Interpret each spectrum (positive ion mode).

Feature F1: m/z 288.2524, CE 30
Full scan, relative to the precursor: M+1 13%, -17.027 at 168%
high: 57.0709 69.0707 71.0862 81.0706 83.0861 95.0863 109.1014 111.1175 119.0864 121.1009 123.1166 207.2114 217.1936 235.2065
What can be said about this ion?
C16H34NO3+; most likely C16H30O3 as [M+NH4]+. No structure assigned. (p = 0.96). Elutes at 16.5 min.
Assigned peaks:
- 235.2065 C16H27O+ (2 H2O + NH3 lost)
- 207.2114 C15H27+ (CH7NO3 lost)
- 123.1166 C9H15+
- 121.1009 C9H13+
- 119.0864 C9H11+
- 111.1175 C8H15+
- 109.1014 C8H13+
- 95.0863 C7H11+
- 83.0861 C6H11+
- 81.0706 C6H9+
- 71.0862 C5H11+
- 69.0707 C5H9+
- 57.0709 C4H9+

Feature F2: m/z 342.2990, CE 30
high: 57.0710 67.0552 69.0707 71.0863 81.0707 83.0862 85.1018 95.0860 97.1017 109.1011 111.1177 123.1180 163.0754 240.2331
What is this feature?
Ion formula C20H40NO3+; adduct and structure open. (p = 1.00). Elutes at 16.5 min.
Assigned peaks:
- 240.2331 C15H30NO+
- 123.1180 C9H15+
- 111.1177 C8H15+
- 109.1011 C8H13+
- 97.1017 C7H13+
- 95.0860 C7H11+
- 85.1018 C6H13+
- 83.0862 C6H11+
- 81.0707 C6H9+
- 71.0863 C5H11+
- 69.0707 C5H9+
- 67.0552 C5H7+
- 57.0710 C4H9+

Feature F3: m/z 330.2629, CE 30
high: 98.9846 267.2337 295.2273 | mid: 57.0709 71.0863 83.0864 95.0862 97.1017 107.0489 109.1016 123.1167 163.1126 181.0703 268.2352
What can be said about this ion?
C18H36NO4+; most likely C18H32O4 as [M+NH4]+. No structure assigned. (p = 0.99). Elutes at 16.5 min.
Assigned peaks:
- 295.2273 C18H31O3+ (H2O + NH3 lost)
- 267.2337 C17H31O2+ (CH5NO2 lost)
- 163.1126 C11H15O+
- 123.1167 C9H15+
- 109.1016 C8H13+
- 107.0489 C7H7O+
- 97.1017 C7H13+
- 95.0862 C7H11+
- 83.0864 C6H11+
- 71.0863 C5H11+
- 57.0709 C4H9+

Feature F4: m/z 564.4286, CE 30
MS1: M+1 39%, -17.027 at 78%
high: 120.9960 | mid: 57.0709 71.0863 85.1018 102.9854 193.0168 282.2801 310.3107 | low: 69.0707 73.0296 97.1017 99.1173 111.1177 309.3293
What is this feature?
C30H62NO6S+; most likely C30H58O6S as [M+NH4]+. No structure assigned. (p = 0.96). Elutes at 16.5 min.
Ranked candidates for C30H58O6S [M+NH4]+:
- Propanoic acid, 3,3'-sulfonylbis-, didodecyl ester, CCCCCCCCCCCCOC(=O)CCS(=O)(=O)CCC(=O)OCCCCCCCCCCCC: 0.15
- CCCCCCCCCCC(C)OC(=O)CCS(=O)(=O)CCC(=O)OC(C)CCCCCCCCCC (in silico): 0.03
- none of these: 0.82
Assigned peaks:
- 310.3107 C20H40NO+
- 282.2801 C18H36NO+
- 193.0168 C6H9O5S+
- 120.9960 C3H5O3S+
- 111.1177 C8H15+
- 102.9854 C3H3O2S+
- 85.1018 C6H13+
- 71.0863 C5H11+
- 57.0709 C4H9+

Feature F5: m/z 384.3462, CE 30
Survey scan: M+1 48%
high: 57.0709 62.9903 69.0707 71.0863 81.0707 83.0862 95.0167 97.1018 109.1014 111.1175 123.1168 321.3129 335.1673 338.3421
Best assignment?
C23H46NO3+; most likely C23H45NO3 as [M+H]+. No structure assigned. (p = 0.93). Elutes at 16.5 min.
Ranked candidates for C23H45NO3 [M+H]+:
- 23-amino-23-oxotricosanoic acid, NC(=O)CCCCCCCCCCCCCCCCCCCCCC(=O)O: 0.13
- none of these: 0.87
Assigned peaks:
- 338.3421 C22H44NO+ (CH2O2 lost)
- 123.1168 C9H15+
- 111.1175 C8H15+
- 109.1014 C8H13+
- 97.1018 C7H13+
- 83.0862 C6H11+
- 81.0707 C6H9+
- 71.0863 C5H11+
- 69.0707 C5H9+
- 57.0709 C4H9+

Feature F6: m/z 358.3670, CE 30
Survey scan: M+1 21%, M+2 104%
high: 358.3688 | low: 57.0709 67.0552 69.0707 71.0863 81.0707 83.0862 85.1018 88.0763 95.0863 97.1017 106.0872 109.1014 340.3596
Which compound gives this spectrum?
Ion formula C22H48NO2+; adduct and structure open. Class: Fatty Acyls. (p = 1.00). Elutes at 16.6 min.
Assigned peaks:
- 358.3688 precursor
- 340.3596 C22H46NO+ (H2O lost)
- 109.1014 C8H13+
- 97.1017 C7H13+
- 95.0863 C7H11+
- 85.1018 C6H13+
- 83.0862 C6H11+
- 81.0707 C6H9+
- 71.0863 C5H11+
- 69.0707 C5H9+
- 67.0552 C5H7+
- 57.0709 C4H9+

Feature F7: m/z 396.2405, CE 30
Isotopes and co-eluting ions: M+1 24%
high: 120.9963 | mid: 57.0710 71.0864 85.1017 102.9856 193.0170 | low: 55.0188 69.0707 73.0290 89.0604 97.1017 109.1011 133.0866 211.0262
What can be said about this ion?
C18H38NO6S+; most likely C18H34O6S as [M+NH4]+. No structure assigned. Class: Carboxylic acids and derivatives. (p = 0.95). Elutes at 16.7 min.
Ranked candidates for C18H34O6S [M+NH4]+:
- CCCCCCCCCCCCOC(=O)CCS(=O)(=O)CCC(=O)O (in silico): 0.17
- none of these: 0.83
Assigned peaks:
- 193.0170 C6H9O5S+
- 120.9963 C3H5O3S+
- 102.9856 C3H3O2S+
- 85.1017 C6H13+
- 73.0290 C3H5O2+
- 71.0864 C5H11+
- 57.0710 C4H9+

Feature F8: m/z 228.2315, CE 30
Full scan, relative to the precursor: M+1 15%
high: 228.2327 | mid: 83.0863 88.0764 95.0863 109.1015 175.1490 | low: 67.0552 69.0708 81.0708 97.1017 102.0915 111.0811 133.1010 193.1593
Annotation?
C14H30NO+; most likely C14H29NO as [M+H]+. No structure assigned. (p = 0.94). Elutes at 16.9 min.
Ranked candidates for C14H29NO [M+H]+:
- 2-aminotetradec-3-en-1-ol, CCCCCCCCCCC=CC(N)CO: 0.27
- none of these: 0.73
Assigned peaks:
- 228.2327 precursor
- 111.0811 C7H11O+
- 109.1015 C8H13+
- 102.0915 C5H12NO+
- 97.1017 C7H13+
- 95.0863 C7H11+
- 88.0764 C4H10NO+
- 83.0863 C6H11+
- 81.0708 C6H9+
- 69.0708 C5H9+
- 67.0552 C5H7+

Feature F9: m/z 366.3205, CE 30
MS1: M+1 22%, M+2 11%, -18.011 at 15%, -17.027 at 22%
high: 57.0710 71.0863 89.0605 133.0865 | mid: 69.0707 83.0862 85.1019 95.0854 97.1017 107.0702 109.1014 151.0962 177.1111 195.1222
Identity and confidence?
C19H44NO5+; most likely C19H40O5 as [M+NH4]+. No structure assigned. Class: Organooxygen compounds. (p = 0.96). Elutes at 17.0 min.
Ranked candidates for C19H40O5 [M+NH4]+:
- 2-[2-[2-(2-undecoxyethoxy)ethoxy]ethoxy]ethanol, CCCCCCCCCCCOCCOCCOCCOCCO: 0.50
- 2-[2-[2-[2-(9-methyldecoxy)ethoxy]ethoxy]ethoxy]ethanol, CC(C)CCCCCCCCOCCOCCOCCOCCO: 0.04
- none of these: 0.46
Assigned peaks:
- 151.0962 C6H15O4+
- 109.1014 C8H13+
- 107.0702 C4H11O3+
- 97.1017 C7H13+
- 95.0854 C7H11+
- 85.1019 C6H13+
- 83.0862 C6H11+
- 71.0863 C5H11+
- 69.0707 C5H9+
- 57.0710 C4H9+

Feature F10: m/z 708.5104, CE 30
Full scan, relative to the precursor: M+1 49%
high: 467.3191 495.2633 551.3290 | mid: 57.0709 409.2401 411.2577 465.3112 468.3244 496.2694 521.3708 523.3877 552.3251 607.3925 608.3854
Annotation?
Unknown. Elutes at 17.0 min.

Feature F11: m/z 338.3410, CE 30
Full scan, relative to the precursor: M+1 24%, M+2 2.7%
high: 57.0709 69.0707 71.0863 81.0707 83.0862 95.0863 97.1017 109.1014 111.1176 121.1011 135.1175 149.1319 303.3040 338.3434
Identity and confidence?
Ion formula C22H44NO+; adduct and structure open. Possibly formed in the source. (p = 1.00). Elutes at 17.0 min.
Assigned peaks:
- 338.3434 precursor
- 135.1175 C10H15+
- 121.1011 C9H13+
- 111.1176 C8H15+
- 109.1014 C8H13+
- 97.1017 C7H13+
- 95.0863 C7H11+
- 83.0862 C6H11+
- 81.0707 C6H9+
- 71.0863 C5H11+
- 69.0707 C5H9+
- 57.0709 C4H9+

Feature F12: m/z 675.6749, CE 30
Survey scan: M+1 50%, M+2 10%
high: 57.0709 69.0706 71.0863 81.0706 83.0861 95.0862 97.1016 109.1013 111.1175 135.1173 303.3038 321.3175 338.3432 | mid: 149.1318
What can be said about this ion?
Ion formula C44H87N2O2+; adduct and structure open. (p = 0.99). Elutes at 17.0 min.
Assigned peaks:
- 338.3432 C22H44NO+
- 321.3175 C22H41O+
- 135.1173 C10H15+
- 111.1175 C8H15+
- 109.1013 C8H13+
- 97.1016 C7H13+
- 95.0862 C7H11+
- 83.0861 C6H11+
- 81.0706 C6H9+
- 71.0863 C5H11+
- 69.0706 C5H9+
- 57.0709 C4H9+

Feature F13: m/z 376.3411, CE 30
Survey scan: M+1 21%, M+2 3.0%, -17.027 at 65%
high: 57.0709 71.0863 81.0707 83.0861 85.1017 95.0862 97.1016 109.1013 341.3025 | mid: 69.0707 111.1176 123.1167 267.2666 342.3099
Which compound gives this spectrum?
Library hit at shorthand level: MG 18:0 | C21H42O4 | [M+NH4]+. Branching and the place of the chain on the backbone are not determined. Elutes at 17.0 min.
Assigned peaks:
- 123.1167 C9H15+
- 111.1176 C8H15+
- 109.1013 C8H13+
- 97.1016 C7H13+
- 95.0862 C7H11+
- 85.1017 C6H13+
- 83.0861 C6H11+
- 81.0707 C6H9+
- 71.0863 C5H11+

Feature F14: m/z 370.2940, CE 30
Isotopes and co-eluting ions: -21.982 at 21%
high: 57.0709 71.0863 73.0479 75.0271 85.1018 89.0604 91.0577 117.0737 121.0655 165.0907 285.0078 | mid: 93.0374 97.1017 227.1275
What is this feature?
Ion formula C21H40NO4+; adduct and structure open. (p = 0.98). Elutes at 17.0 min.
Assigned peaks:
- 165.0907 C10H13O2+
- 121.0655 C8H9O+
- 97.1017 C7H13+
- 85.1018 C6H13+
- 71.0863 C5H11+
- 57.0709 C4H9+

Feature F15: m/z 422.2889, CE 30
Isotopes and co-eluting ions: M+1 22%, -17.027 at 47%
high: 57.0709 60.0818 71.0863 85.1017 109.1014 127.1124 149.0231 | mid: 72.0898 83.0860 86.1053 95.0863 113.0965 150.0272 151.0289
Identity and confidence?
Ion formula C24H40NO5+; adduct and structure open. (p = 0.94). Elutes at 17.1 min.
Assigned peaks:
- 149.0231 C8H5O3+
- 127.1124 C8H15O+
- 113.0965 C7H13O+
- 109.1014 C8H13+
- 95.0863 C7H11+
- 85.1017 C6H13+
- 83.0860 C6H11+
- 71.0863 C5H11+
- 57.0709 C4H9+

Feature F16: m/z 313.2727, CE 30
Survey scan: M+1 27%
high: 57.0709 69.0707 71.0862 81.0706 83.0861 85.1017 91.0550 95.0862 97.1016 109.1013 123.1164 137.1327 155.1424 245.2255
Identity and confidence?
Ion formula C19H37O3+; adduct and structure open. Class: Fatty Acyls. (p = 1.00). Elutes at 17.1 min.
Ranked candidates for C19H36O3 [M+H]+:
- CCCCCCCCC1OC1CCCCCCCC(=O)OC: 0.11
- none of these: 0.89
Assigned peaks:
- 137.1327 C10H17+
- 123.1164 C9H15+
- 109.1013 C8H13+
- 97.1016 C7H13+
- 95.0862 C7H11+
- 91.0550 C7H7+
- 85.1017 C6H13+
- 83.0861 C6H11+
- 81.0706 C6H9+
- 71.0862 C5H11+
- 69.0707 C5H9+
- 57.0709 C4H9+

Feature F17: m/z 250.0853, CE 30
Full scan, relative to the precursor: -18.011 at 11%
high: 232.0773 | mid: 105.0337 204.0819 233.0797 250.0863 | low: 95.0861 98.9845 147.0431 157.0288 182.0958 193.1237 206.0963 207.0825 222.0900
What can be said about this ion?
Ion formula C16H12NO2+; adduct and structure open. (p = 1.00). Elutes at 17.2 min.
Assigned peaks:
- 250.0863 precursor
- 232.0773 C16H10NO+ (H2O lost)
- 204.0819 C15H10N+ (CH2O2 lost)
- 105.0337 C7H5O+

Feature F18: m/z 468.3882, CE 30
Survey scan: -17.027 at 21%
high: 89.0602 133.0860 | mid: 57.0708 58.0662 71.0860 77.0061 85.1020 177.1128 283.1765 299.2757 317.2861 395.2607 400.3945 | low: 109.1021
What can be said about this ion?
Ion formula C24H54NO7+; adduct and structure open. Class: Organooxygen compounds. (p = 0.95). Elutes at 17.3 min.
Assigned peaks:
- 283.1765 C12H27O7+
- 109.1021 C8H13+
- 85.1020 C6H13+
- 71.0860 C5H11+
- 57.0708 C4H9+

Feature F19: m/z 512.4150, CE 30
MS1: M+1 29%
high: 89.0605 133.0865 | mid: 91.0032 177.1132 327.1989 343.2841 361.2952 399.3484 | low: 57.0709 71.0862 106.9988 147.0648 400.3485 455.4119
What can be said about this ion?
C26H58NO8+; most likely C26H54O8 as [M+NH4]+. No structure assigned. Class: Organooxygen compounds. (p = 0.92). Elutes at 17.3 min.
Ranked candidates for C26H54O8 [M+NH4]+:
- Dodecylheptaglycol, CCCCCCCCCCCCOCCOCCOCCOCCOCCOCCOCCO: 0.30
- CCCCCCCCCCC(C)OCCOCCOCCOCCOCCOCCOCCO (in silico): 0.05
- none of these: 0.65
Assigned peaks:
- 399.3484 C24H47O4+
- 177.1132 C8H17O4+
- 133.0865 C6H13O3+
- 106.9988 C2H3O5+
- 91.0032 C2H3O4+
- 89.0605 C4H9O2+
- 57.0709 C4H9+

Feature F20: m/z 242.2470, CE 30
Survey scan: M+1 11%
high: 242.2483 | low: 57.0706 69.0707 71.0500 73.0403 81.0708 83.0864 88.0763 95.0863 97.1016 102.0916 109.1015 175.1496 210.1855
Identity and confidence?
C15H32NO+; most likely C15H31NO as [M+H]+. No structure assigned. (p = 0.91). Elutes at 17.4 min.
Assigned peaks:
- 242.2483 precursor
- 109.1015 C8H13+
- 102.0916 C5H12NO+
- 97.1016 C7H13+
- 95.0863 C7H11+
- 88.0763 C4H10NO+
- 83.0864 C6H11+
- 81.0708 C6H9+
- 71.0500 C4H7O+
- 69.0707 C5H9+
- 57.0706 C4H9+

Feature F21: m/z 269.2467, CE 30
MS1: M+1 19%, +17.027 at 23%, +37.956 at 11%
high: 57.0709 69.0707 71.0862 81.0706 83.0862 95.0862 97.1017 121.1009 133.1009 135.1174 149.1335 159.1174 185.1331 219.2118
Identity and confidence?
Ion formula C17H33O2+; adduct and structure open. (p = 1.00). Elutes at 17.5 min.
Assigned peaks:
- 219.2118 C16H27+ (CH6O2 lost)
- 135.1174 C10H15+
- 133.1009 C10H13+
- 121.1009 C9H13+
- 97.1017 C7H13+
- 95.0862 C7H11+
- 83.0862 C6H11+
- 81.0706 C6H9+
- 71.0862 C5H11+
- 69.0707 C5H9+
- 57.0709 C4H9+

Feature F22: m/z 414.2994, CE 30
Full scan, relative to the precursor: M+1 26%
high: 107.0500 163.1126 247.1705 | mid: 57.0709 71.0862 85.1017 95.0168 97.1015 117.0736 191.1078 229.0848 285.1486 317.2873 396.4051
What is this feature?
C26H40NO3+; most likely C26H36O3 as [M+NH4]+. No structure assigned. (p = 0.96). Elutes at 17.5 min.
Assigned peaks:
- 285.1486 C18H21O3+
- 247.1705 C16H23O2+
- 191.1078 C12H15O2+
- 163.1126 C11H15O+
- 107.0500 C7H7O+
- 97.1015 C7H13+
- 85.1017 C6H13+
- 71.0862 C5H11+
- 57.0709 C4H9+

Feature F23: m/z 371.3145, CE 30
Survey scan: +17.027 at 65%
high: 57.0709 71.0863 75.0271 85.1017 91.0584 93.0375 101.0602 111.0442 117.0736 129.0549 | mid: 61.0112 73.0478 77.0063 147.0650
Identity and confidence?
C22H43O4+; most likely C22H42O4 as [M+H]+. No structure assigned. Class: Fatty Acyls. (p = 0.99). Elutes at 17.5 min.
Ranked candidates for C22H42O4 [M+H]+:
- Di(2-ethylhexyl) adipate, CCCCC(CC)COC(=O)CCCCC(=O)OCC(CC)CCCC: 0.14
- Dioctyl adipate, CCCCCCCCOC(=O)CCCCC(=O)OCCCCCCCC: 0.05
- 6-O-(3-methylbutyl) 1-O-undecyl hexanedioate, CCCCCCCCCCCOC(=O)CCCCC(=O)OCCC(C)C: 0.04
- 6-(14-methylpentadecoxy)-6-oxohexanoic acid, CC(C)CCCCCCCCCCCCCOC(=O)CCCCC(=O)O: 0.04
- none of these: 0.73
Assigned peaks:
- 147.0650 C6H11O4+
- 129.0549 C6H9O3+
- 111.0442 C6H7O2+
- 101.0602 C5H9O2+
- 85.1017 C6H13+
- 71.0863 C5H11+
- 57.0709 C4H9+

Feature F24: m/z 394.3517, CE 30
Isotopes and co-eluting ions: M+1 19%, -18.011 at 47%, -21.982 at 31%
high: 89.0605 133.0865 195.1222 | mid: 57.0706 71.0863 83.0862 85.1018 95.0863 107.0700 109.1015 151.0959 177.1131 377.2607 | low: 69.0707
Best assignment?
C21H48NO5+; most likely C21H44O5 as [M+NH4]+. No structure assigned. Class: Organooxygen compounds. (p = 0.95). Elutes at 17.6 min.
Ranked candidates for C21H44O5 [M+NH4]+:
- 2-[2-[2-(2-tridecoxyethoxy)ethoxy]ethoxy]ethanol, CCCCCCCCCCCCCOCCOCCOCCOCCO: 0.13
- 2-[2-[2-(2-tridecan-7-yloxyethoxy)ethoxy]ethoxy]ethanol, CCCCCCC(CCCCCC)OCCOCCOCCOCCO: 0.06
- CCCCCCCCCCCC(C)OCCOCCOCCOCCO (in silico): 0.04
- none of these: 0.77
Assigned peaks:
- 109.1015 C8H13+
- 107.0700 C4H11O3+
- 95.0863 C7H11+
- 85.1018 C6H13+
- 83.0862 C6H11+
- 71.0863 C5H11+
- 69.0707 C5H9+
- 57.0706 C4H9+

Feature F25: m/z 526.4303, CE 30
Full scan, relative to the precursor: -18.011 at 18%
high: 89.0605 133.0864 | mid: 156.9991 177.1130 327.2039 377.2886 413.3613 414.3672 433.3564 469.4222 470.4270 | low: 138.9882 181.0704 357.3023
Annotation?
C27H60NO8+; most likely C27H56O8 as [M+NH4]+. No structure assigned. Class: Organooxygen compounds. (p = 0.92). Elutes at 17.7 min.
Ranked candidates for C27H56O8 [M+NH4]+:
- CCCCCCCCCCCCCOCCOCCOCCOCCOCCOCCOCCO: 0.19
- CCCCCCCCCCCC(C)OCCOCCOCCOCCOCCOCCOCCO (in silico): 0.10
- none of these: 0.71
Assigned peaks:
- 156.9991 C2H5O8+

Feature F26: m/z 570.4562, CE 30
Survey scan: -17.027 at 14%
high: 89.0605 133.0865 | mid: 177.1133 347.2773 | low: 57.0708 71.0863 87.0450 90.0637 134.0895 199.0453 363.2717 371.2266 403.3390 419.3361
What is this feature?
C29H64NO9+; most likely C29H60O9 as [M+NH4]+. No structure assigned. Class: Organooxygen compounds. (p = 0.95). Elutes at 17.7 min.
Ranked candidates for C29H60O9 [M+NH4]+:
- CCCCCCCCCCCC(C)OCCOCCOCCOCCOCCOCCOCCOCCO: 0.26
- CCCCCCCCCCCCCOCCOCCOCCOCCOCCOCCOCCOCCO: 0.14
- CCCCCCCCCCC(CC)OCCOCCOCCOCCOCCOCCOCCOCCO (in silico): 0.04
- CCCCCCC(CCCCCC)OCCOCCOCCOCCOCCOCCOCCOCCO (in silico): 0.03
- none of these: 0.53
Assigned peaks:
- 177.1133 C8H17O4+
- 133.0865 C6H13O3+
- 89.0605 C4H9O2+

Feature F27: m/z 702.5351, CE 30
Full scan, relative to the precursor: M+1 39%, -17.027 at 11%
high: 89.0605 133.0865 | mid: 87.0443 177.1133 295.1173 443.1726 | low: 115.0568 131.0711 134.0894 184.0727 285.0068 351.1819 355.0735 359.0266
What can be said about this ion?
C35H76NO12+; most likely C35H72O12 as [M+NH4]+. No structure assigned. (p = 0.90). Elutes at 17.7 min.
Ranked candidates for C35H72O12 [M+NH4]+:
- CCCCCCCCCCCCCOCCOCCOCCOCCOCCOCCOCCOCCOCCOCCOCCO: 0.30
- CC(C)CCCCCCCCCCOCCOCCOCCOCCOCCOCCOCCOCCOCCOCCOCCO: 0.08
- none of these: 0.62
Assigned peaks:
- 177.1133 C8H17O4+
- 133.0865 C6H13O3+
- 89.0605 C4H9O2+
- 87.0443 C4H7O2+

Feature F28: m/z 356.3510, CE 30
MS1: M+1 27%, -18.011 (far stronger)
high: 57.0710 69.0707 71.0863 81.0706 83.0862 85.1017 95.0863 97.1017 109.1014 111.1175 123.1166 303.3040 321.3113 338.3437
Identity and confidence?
C22H46NO2+; most likely C22H45NO2 as [M+H]+. No structure assigned. Class: Fatty Acyls. (p = 0.90). Elutes at 17.8 min.
Assigned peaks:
- 338.3437 C22H44NO+ (H2O lost)
- 123.1166 C9H15+
- 111.1175 C8H15+
- 109.1014 C8H13+
- 97.1017 C7H13+
- 95.0863 C7H11+
- 85.1017 C6H13+
- 83.0862 C6H11+
- 81.0706 C6H9+
- 71.0863 C5H11+
- 69.0707 C5H9+
- 57.0710 C4H9+

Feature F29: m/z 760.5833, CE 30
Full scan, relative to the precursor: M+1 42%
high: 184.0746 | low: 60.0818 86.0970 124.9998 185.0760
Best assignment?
Level 3: PC 34:1 | C42H82NO8P | [M+H]+. Elutes at 17.9 min.
Assigned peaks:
- 184.0746 C5H15NO4P+
- 86.0970 C5H12N+

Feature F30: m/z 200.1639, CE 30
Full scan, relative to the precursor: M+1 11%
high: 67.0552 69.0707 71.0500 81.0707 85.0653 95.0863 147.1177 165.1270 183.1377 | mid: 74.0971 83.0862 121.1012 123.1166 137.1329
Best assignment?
Ion formula C11H22NO2+; adduct and structure open. (p = 0.96). Elutes at 18.0 min.
Assigned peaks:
- 183.1377 C11H19O2+ (NH3 lost)
- 147.1177 C11H15+ (2 H2O + NH3 lost)
- 137.1329 C10H17+ (CH5NO2 lost)
- 123.1166 C9H15+ (C2H7NO2 lost)
- 121.1012 C9H13+ (C2H9NO2 lost)
- 95.0863 C7H11+
- 85.0653 C5H9O+
- 83.0862 C6H11+
- 81.0707 C6H9+
- 74.0971 C4H12N+
- 71.0500 C4H7O+
- 69.0707 C5H9+
- 67.0552 C5H7+

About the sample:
Species: Homo sapiens
Acquired on: Agilent 6545 QTOF
Sample metadata: strain: MDA-MB-231; extract: 80% methanol; genotype: KDM2B knockdown (shKDM2B); material: breast cancer cells; chromatography: Reversed phase; Agilent InfityLab Poroshell 120 SB-C18 (100 x 2.1mm, 2.7um)
Project: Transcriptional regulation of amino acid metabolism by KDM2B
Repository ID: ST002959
